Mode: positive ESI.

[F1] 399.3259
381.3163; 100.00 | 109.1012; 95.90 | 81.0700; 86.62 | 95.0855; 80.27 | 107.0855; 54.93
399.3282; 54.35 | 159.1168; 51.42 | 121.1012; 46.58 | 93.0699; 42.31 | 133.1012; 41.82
The ion is C27H43O2+. Likely class: Steroids and steroid derivatives. Elutes at 4.6 min.

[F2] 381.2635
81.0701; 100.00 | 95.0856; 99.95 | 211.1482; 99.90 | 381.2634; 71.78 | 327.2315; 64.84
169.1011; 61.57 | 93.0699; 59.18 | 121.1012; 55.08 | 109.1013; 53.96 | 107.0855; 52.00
Ion C22H37O5+, likely [M+H]+ of C22H36O5; structure open. Elutes at 4.6 min.

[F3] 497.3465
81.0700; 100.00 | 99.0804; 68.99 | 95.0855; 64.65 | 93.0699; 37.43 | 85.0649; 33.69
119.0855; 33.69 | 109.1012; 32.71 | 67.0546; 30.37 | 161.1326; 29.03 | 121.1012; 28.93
Formula only (level 4): C28H48O7, [M+H]+. Elutes at 4.6 min.

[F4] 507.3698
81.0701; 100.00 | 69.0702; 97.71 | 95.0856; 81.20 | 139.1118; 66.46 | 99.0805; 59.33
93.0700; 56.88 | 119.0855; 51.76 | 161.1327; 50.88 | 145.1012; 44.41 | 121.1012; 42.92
The ion is C30H51O6+. Elutes at 4.7 min.

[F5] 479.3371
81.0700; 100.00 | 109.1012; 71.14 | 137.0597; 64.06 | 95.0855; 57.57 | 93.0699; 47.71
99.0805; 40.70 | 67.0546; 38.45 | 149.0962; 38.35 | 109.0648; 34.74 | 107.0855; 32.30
Ion C28H47O6+, likely [M+H]+ of C28H46O6; structure open. Elutes at 4.7 min.

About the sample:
Organism: Homo sapiens
Mass spectrometer: Q Exactive
Preparation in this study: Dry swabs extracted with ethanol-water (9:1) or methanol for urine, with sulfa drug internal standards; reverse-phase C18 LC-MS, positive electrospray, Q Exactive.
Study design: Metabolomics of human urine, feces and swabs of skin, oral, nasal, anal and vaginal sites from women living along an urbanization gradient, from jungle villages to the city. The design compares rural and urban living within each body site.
This injection: material: feces; method: C18 positive ESI, Q Exactive; extract: ethanol-water (9:1); clinical group: healthy
Dataset: Amerindians UrbanizationGradient
